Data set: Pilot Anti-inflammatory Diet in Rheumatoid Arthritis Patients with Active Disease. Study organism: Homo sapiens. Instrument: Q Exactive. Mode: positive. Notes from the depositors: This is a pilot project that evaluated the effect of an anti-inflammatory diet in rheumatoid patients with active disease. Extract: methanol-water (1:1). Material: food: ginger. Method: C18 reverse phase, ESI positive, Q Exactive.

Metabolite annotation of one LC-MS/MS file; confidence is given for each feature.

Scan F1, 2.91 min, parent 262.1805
++++ [above 70% of base peak]: [262.180 [precursor]]
+++ [30-70%]: [176.143 [C12H18N+ loss of C4H6O2]]
++ [10-30%]: [87.045 [C4H7O2+]]
+ [below 10%]: [247.003 154.895 148.112 [C10H14N+] 135.133 120.081 [C8H10N+] 110.072 80.000]
-> Tentative composition C16H24NO2+.

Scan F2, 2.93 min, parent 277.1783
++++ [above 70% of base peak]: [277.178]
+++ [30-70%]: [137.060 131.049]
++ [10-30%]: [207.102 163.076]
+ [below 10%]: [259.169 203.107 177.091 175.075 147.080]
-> Not annotated.

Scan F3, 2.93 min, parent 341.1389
++++ [above 70% of base peak]: [179.070 [C10H11O3+] 153.055 [C8H9O3+]]
++ [10-30%]: [341.135 [precursor] 201.091 [C13H13O2+] 149.060 [C9H9O2+] 147.044 [C9H7O2+] 123.044 [C7H7O2+]]
+ [below 10%]: [183.081 173.060 167.035 [C8H7O4+]]
-> The ion is C20H21O5+.

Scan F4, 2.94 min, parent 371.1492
++++ [above 70% of base peak]: [179.070 [C10H11O3+] 153.055 [C8H9O3+]]
++ [10-30%]: [147.044 [C9H7O2+] 137.060]
+ [below 10%]: [371.147 [precursor] 231.101 [C14H15O3+] 217.086 [C13H13O3+] 205.086 [C12H13O3+] 193.086 [C11H13O3+] 177.054 [C10H9O3+]]
-> The ion is C21H23O6+.

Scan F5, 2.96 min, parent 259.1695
++++ [above 70% of base peak]: [259.169 [precursor]]
+++ [30-70%]: [203.107 [C13H15O2+ loss of C4H8] 163.075 [C10H11O2+ loss of C7H12]]
++ [10-30%]: [227.143 [C16H19O+ loss of CH4O] 217.123 [C14H17O2+ loss of C3H6] 189.091 [C12H13O2+ loss of C5H10] 185.096 [C13H13O+ loss of C4H10O] 177.091 [C11H13O2+ loss of C6H10] 175.075 [C11H11O2+ loss of C6H12] 137.060]
-> The ion is C17H23O2+.

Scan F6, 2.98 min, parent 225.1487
++++ [above 70% of base peak]: [207.138 [C13H19O2+ loss of H2O]]
+++ [30-70%]: [137.096 [C9H13O+ loss of C4H8O2]]
++ [10-30%]: [225.147 [precursor] 189.128 [C13H17O+ loss of 2 H2O] 149.096 [C10H13O+ loss of C3H8O2] 127.076 [C7H11O2+ loss of C6H10O] 99.044 [C5H7O2+] 71.050 [C4H7O+]]
+ [below 10%]: [107.086 [C8H11+] 99.081 [C6H11O+]]
-> Likely formula C13H20O3 ([M+H]+, ion C13H21O3+).

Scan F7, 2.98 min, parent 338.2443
++++ [above 70% of base peak]: [235.180 [C14H23N2O+]]
+++ [30-70%]: [294.254 [C17H32N3O+ loss of CO2] 95.061 [C5H7N2+]]
+ [below 10%]: [338.242 [precursor] 308.203 177.139 123.117 [C9H15+] 83.086 81.071 77.053]
-> Tentative composition C18H32N3O3+.

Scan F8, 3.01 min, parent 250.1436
++++ [above 70% of base peak]: [72.081 [C4H10N+]]
+++ [30-70%]: [250.144 [precursor] 137.060]
+ [below 10%]: [208.170 192.138 [C12H18NO+ loss of C2H2O2]]
-> The ion is C14H20NO3+. Class: Phenols.

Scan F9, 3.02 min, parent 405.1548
++++ [above 70% of base peak]: [193.050 [C10H9O4+] 179.070 [C10H11O3+]]
+++ [30-70%]: [161.023 [C9H5O3+] 147.044 [C9H7O2+]]
++ [10-30%]: [191.070 [C11H11O3+] 153.055 [C8H9O3+] 137.060 133.029 [C8H5O2+]]
+ [below 10%]: [197.081 [C10H13O4+] 193.086 [C11H13O3+]]
-> Likely formula C21H24O8 ([M+H]+, ion C21H25O8+).

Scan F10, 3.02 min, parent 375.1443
++++ [above 70% of base peak]: [193.050 [C10H9O4+]]
+++ [30-70%]: [161.023 [C9H5O3+] 149.060 [C9H9O2+]]
++ [10-30%]: [191.070 [C11H11O3+] 159.044 [C10H7O2+] 133.029 [C8H5O2+] 131.049 [C9H7O+]]
+ [below 10%]: [189.091 [C12H13O2+] 161.060 [C10H9O2+] 123.044 [C7H7O2+]]
-> The ion is C20H23O7+.

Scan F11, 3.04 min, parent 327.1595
++++ [above 70% of base peak]: [179.070 [C10H11O3+]]
+++ [30-70%]: [193.086 [C11H13O3+] 153.055 [C8H9O3+] 107.050 [C7H7O+]]
++ [10-30%]: [327.157 [precursor] 187.112 [C13H15O+] 147.044 [C9H7O2+] 133.065 [C9H9O+]]
+ [below 10%]: [207.102 [C12H15O3+] 161.060 [C10H9O2+]]
-> The ion is C20H23O4+.

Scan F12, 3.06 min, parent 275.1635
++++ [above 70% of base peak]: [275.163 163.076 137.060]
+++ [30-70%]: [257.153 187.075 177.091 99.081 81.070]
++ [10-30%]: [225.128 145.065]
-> No confident match or formula.

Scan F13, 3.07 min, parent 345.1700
++++ [above 70% of base peak]: [153.055 [C8H9O3+] 107.050 [C7H7O+]]
++ [10-30%]: [179.070 [C10H11O3+]]
+ [below 10%]: [327.160 327.098 193.086 [C11H13O3+] 187.112 [C13H15O+] 147.044 133.065]
-> The ion is C20H25O5+.

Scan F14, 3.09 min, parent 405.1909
++++ [above 70% of base peak]: [167.070 [C9H11O3+] 153.055 [C8H9O3+]]
+++ [30-70%]: [193.086 [C11H13O3+] 179.070 [C10H11O3+]]
++ [10-30%]: [193.049 [C10H9O4+] 167.034 [C8H7O4+] 147.045 [C9H7O2+] 137.060]
+ [below 10%]: [161.060 [C10H9O2+] 161.023 [C9H5O3+]]
-> Likely formula C22H28O7 ([M+H]+, ion C22H29O7+).

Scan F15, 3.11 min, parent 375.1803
++++ [above 70% of base peak]: [153.055 [C8H9O3+] 137.060]
+++ [30-70%]: [179.070 [C10H11O3+]]
+ [below 10%]: [357.169 [C21H25O5+ loss of H2O] 233.117 217.122 [C14H17O2+] 193.086 [C11H13O3+] 167.071 163.075 [C10H11O2+] 147.044]
-> The ion is C21H27O6+. Class: Diarylheptanoids.

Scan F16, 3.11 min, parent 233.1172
++++ [above 70% of base peak]: [233.117 [precursor]]
+++ [30-70%]: [201.091 [C13H13O2+ loss of CH4O]]
++ [10-30%]: [191.070 [C11H11O3+ loss of C3H6] 183.080 [C13H11O+ loss of CH6O2] 179.070 [C10H11O3+ loss of C4H6] 155.086 [C12H11+ loss of C2H6O3] 153.055 [C8H9O3+ loss of C6H8]]
+ [below 10%]: [215.107 [C14H15O2+ loss of H2O] 192.078 [C11H12O3+•] 173.060 [C11H9O2+ loss of C3H8O]]
-> The ion is C14H17O3+.

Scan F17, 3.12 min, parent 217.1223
++++ [above 70% of base peak]: [217.122 [precursor]]
+++ [30-70%]: [185.096 [C13H13O+ loss of CH4O]]
++ [10-30%]: [176.083 [C11H12O2+•] 175.075 [C11H11O2+ loss of C3H6] 157.101 [C12H13+ loss of C2H4O2] 157.065 [C11H9O+ loss of C3H8O]]
+ [below 10%]: [163.075 [C10H11O2+ loss of C4H6] 161.096 [C11H13O+ loss of C3H4O] 159.117 [C12H15+ loss of C2H2O2] 129.070 [C10H9+ loss of C4H8O2]]
-> The ion is C14H17O2+.

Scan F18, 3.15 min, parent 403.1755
++++ [above 70% of base peak]: [207.102 [C12H15O3+]]
+++ [30-70%]: [179.070 [C10H11O3+]]
++ [10-30%]: [197.081 [C10H13O4+] 193.086 [C11H13O3+] 175.076 [C11H11O2+] 167.071 [C9H11O3+] 153.055 [C8H9O3+] 137.060]
+ [below 10%]: [217.086 147.080 [C10H11O+]]
-> The ion is C22H27O7+.

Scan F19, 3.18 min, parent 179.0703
++++ [above 70% of base peak]: [179.070 [precursor]]
+++ [30-70%]: [147.044 [C9H7O2+ loss of CH4O]]
++ [10-30%]: [119.049 [C8H7O+ loss of C2H4O2]]
+ [below 10%]: [161.060 151.075 [C9H11O2+ loss of CO] 137.060 133.065 [C9H9O+ loss of CH2O2] 105.070 91.055 [C7H7+ loss of C3H4O3]]
-> The ion is C10H11O3+. May be an in-source fragment. May be an in-source fragment of F18.

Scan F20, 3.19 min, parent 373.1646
++++ [above 70% of base peak]: [179.070 [C10H11O3+]]
+++ [30-70%]: [177.091 [C11H13O2+] 153.055 [C8H9O3+] 137.060]
++ [10-30%]: [215.107 [C14H15O2+] 197.081 [C10H13O4+] 147.044 [C9H7O2+] 145.065 [C10H9O+]]
+ [below 10%]: [189.091 [C12H13O2+] 163.075 [C10H11O2+]]
-> The ion is C21H25O6+. Class: Diarylheptanoids.

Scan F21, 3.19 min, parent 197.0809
++++ [above 70% of base peak]: [179.070 [C10H11O3+ loss of H2O] 153.055 [C8H9O3+ loss of C2H4O]]
++ [10-30%]: [151.075 [C9H11O2+ loss of CH2O2] 147.044 [C9H7O2+ loss of CH6O2] 119.049 [C8H7O+ loss of C2H6O3]]
+ [below 10%]: [197.081 [precursor] 105.070 91.055 [C7H7+]]
-> The ion is C10H13O4+.

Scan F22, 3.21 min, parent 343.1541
++++ [above 70% of base peak]: [179.070 [C10H11O3+] 147.044 [C9H7O2+]]
+++ [30-70%]: [193.086 [C11H13O3+] 107.050 [C7H7O+]]
++ [10-30%]: [237.112 [C13H17O4+] 177.091 [C11H13O2+] 161.060 [C10H9O2+] 153.055 [C8H9O3+] 145.064 [C10H9O+]]
+ [below 10%]: [223.096 [C12H15O4+]]
-> The ion is C20H23O5+. Class: Diarylheptanoids.

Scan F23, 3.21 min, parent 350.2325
++++ [above 70% of base peak]: [137.060]
+++ [30-70%]: [350.233 [precursor] 332.222 [C20H30NO3+ loss of H2O]]
++ [10-30%]: [156.138 [C9H18NO+] 154.159 [C10H20N+] 152.143 [C10H18N+] 100.112 [C6H14N+] 97.065 [C6H9O+]]
+ [below 10%]: [332.185 74.061 [C3H8NO+]]
-> The ion is C20H32NO4+. Class: Phenols.

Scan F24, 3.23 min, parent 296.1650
++++ [above 70% of base peak]: [296.164 [precursor]]
++ [10-30%]: [148.112 [C10H14N+]]
+ [below 10%]: [250.179 235.033 131.049 [C9H7O+] 123.081 [C8H11O+] 107.049 [C7H7O+] 103.055 [C8H7+] 93.070 [C7H9+] 72.081 [C4H10N+]]
-> Tentative composition C19H22NO2+.
Chance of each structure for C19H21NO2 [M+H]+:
  10% [2-(dimethylamino)-1-phenylethyl] (E)-3-phenylprop-2-enoate, CN(C)CC(OC(=O)C=Cc1ccccc1)c1ccccc1
  5% CN(C(=O)C=Cc1ccccc1)C(CO)Cc1ccccc1
  85% not listed

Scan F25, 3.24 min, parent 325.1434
++++ [above 70% of base peak]: [163.075 [C10H11O2+] 123.044 [C7H7O2+]]
+++ [30-70%]: [325.143 [precursor] 149.060 [C9H9O2+]]
++ [10-30%]: [215.107 [C14H15O2+] 203.107 [C13H15O2+] 183.081 [C13H11O+] 137.060 131.049 [C9H7O+]]
+ [below 10%]: [189.091 [C12H13O2+]]
-> The ion is C20H21O4+.

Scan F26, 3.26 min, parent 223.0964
++++ [above 70% of base peak]: [179.070 [C10H11O3+ loss of C2H4O] 147.044 [C9H7O2+ loss of C3H8O2]]
+++ [30-70%]: [223.096 [precursor]]
++ [10-30%]: [205.086 [C12H13O3+ loss of H2O] 191.070 [C11H11O3+ loss of CH4O] 181.086 [C10H13O3+ loss of C2H2O] 163.075 [C10H11O2+ loss of C2H4O2] 153.055 [C8H9O3+ loss of C4H6O]]
+ [below 10%]: [135.081 [C9H11O+ loss of C3H4O3] 119.049 [C8H7O+]]
-> The ion is C12H15O4+.

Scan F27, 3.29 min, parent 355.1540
++++ [above 70% of base peak]: [179.070 [C10H11O3+] 153.055 [C8H9O3+]]
++ [10-30%]: [355.154 [precursor] 215.107 [C14H15O2+] 163.075 [C10H11O2+] 147.044 [C9H7O2+] 137.060]
+ [below 10%]: [183.081 [C13H11O+] 147.081 131.049 [C9H7O+]]
-> The ion is C21H23O5+.

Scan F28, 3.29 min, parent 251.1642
++++ [above 70% of base peak]: [173.133 [C13H17+ loss of C2H6O3]]
+++ [30-70%]: [251.164 [precursor] 233.153 [C15H21O2+ loss of H2O] 193.123 [C12H17O2+ loss of C3H6O] 191.143 [C13H19O+ loss of C2H4O2]]
++ [10-30%]: [187.148 [C14H19+ loss of CH2O2 + H2O] 149.096 [C10H13O+] 147.117 [C11H15+] 133.102 [C10H13+] 105.070 [C8H9+]]
-> Likely formula C15H22O3 ([M+H]+, ion C15H23O3+).

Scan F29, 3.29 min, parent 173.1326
++++ [above 70% of base peak]: [173.133 [precursor]]
++ [10-30%]: [158.109 [C12H14+•] 145.101 [C11H13+ loss of C2H4] 131.086 [C10H11+ loss of C3H6]]
+ [below 10%]: [171.117 149.940 145.065 143.085 [C11H11+ loss of C2H6] 119.086 [C9H11+ loss of C4H6] 117.070 [C9H9+ loss of C4H8]]
-> The ion is C13H17+.

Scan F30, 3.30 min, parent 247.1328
++++ [above 70% of base peak]: [247.133 [precursor] 229.122 [C15H17O2+ loss of H2O] 175.075 [C11H11O2+ loss of C4H8O]]
++ [10-30%]: [197.096 [C14H13O+ loss of CH6O2] 163.076 [C10H11O2+ loss of C5H8O] 137.060 124.087 57.034 [C3H5O+]]
+ [below 10%]: [203.107 [C13H15O2+ loss of C2H4O] 143.049 [C10H7O+]]
-> The ion is C15H19O3+.

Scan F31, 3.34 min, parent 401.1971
++++ [above 70% of base peak]: [193.086 [C11H13O3+] 167.070 [C9H11O3+]]
++ [10-30%]: [401.193 [precursor] 207.102 [C12H15O3+]]
+ [below 10%]: [221.116 161.060 [C10H9O2+] 137.060 133.065 [C9H9O+] 123.045 [C7H7O2+] 105.071 [C8H9+]]
-> The ion is C23H29O6+.

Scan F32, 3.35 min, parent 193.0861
++++ [above 70% of base peak]: [193.086 [precursor]]
+++ [30-70%]: [161.060 [C10H9O2+ loss of CH4O] 133.065 [C9H9O+ loss of C2H4O2]]
++ [10-30%]: [105.070 [C8H9+ loss of C3H4O3]]
+ [below 10%]: [178.062 160.052 147.117 143.060 143.049 [C10H7O+ loss of CH6O2] 115.055 [C9H7+ loss of C2H6O3]]
-> The ion is C11H13O3+. Class: Phenols. Co-elutes with F31, which gives this ion as a fragment: possibly formed in the source.

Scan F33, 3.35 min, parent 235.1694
++++ [above 70% of base peak]: [109.102 [C8H13+]]
+++ [30-70%]: [235.170 [precursor]]
++ [10-30%]: [217.159 [C15H21O+ loss of H2O] 203.107 137.060 69.071 [C5H9+] 67.055 [C5H7+]]
+ [below 10%]: [175.148 [C13H19+ loss of C2H4O2] 133.101 [C10H13+] 119.086 [C9H11+]]
-> The ion is C15H23O2+.

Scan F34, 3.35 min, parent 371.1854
++++ [above 70% of base peak]: [193.086 [C11H13O3+] 167.070 [C9H11O3+]]
+++ [30-70%]: [217.122 [C14H17O2+] 207.101 [C12H15O3+] 163.075 [C10H11O2+] 137.060]
++ [10-30%]: [371.185 [precursor] 177.091 [C11H13O2+] 131.049 [C9H7O+]]
+ [below 10%]: [161.060 [C10H9O2+]]
-> The ion is C22H27O5+. May be an in-source fragment.

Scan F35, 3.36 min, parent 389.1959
++++ [above 70% of base peak]: [167.070 [C9H11O3+] 137.060]
+++ [30-70%]: [193.086 [C11H13O3+]]
++ [10-30%]: [193.050 [C10H9O4+] 163.075 [C10H11O2+]]
+ [below 10%]: [217.122 [C14H17O2+] 207.102 203.107 161.023 [C9H5O3+] 131.049 [C9H7O+]]
-> The ion is C22H29O6+. Class: Diarylheptanoids.

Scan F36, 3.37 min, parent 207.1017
++++ [above 70% of base peak]: [207.102 [precursor]]
+++ [30-70%]: [175.076 [C11H11O2+ loss of CH4O]]
++ [10-30%]: [147.081 [C10H11O+ loss of C2H4O2]]
+ [below 10%]: [192.078 165.114 143.049 [C10H7O+ loss of C2H8O2] 129.070 [C10H9+ loss of C2H6O3] 119.086 [C9H11+ loss of C3H4O3] 115.055 [C9H7+ loss of C3H8O3] 91.055 [C7H7+]]
-> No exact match. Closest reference: Sinapyl alcohol, COc1cc(C=CCO)cc(OC)c1O ([M+H-H2O]+ 193.0859), shifted by +14.0157 (+CH2). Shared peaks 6, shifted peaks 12. That gives C12H15O3+. The scaffold is a hypothesis. Co-elutes with F31, which gives this ion as a fragment: possibly formed in the source.

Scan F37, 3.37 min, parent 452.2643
++++ [above 70% of base peak]: [193.086 [C11H13O3+] 167.070 [C9H11O3+] 137.060]
+++ [30-70%]: [179.071 [C10H11O3+] 163.075 [C10H11O2+] 153.055 [C8H9O3+]]
++ [10-30%]: [371.186 [C22H27O5+ loss of C2H11NO2] 217.123 [C14H17O2+] 180.074 154.058]
-> Likely formula C24H34O7 ([M+NH4]+, ion C24H38NO7+).

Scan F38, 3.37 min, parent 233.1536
++++ [above 70% of base peak]: [233.154 [precursor] 163.075 [C10H11O2+ loss of C5H10]]
+++ [30-70%]: [177.091 [C11H13O2+ loss of C4H8]]
++ [10-30%]: [201.127 [C14H17O+ loss of CH4O] 159.081 [C11H11O+ loss of C4H10O] 145.065 [C10H9O+ loss of C5H12O] 137.060 131.049 [C9H7O+]]
+ [below 10%]: [191.107 [C12H15O2+ loss of C3H6] 151.075 [C9H11O2+ loss of C6H10]]
-> The ion is C15H21O2+.
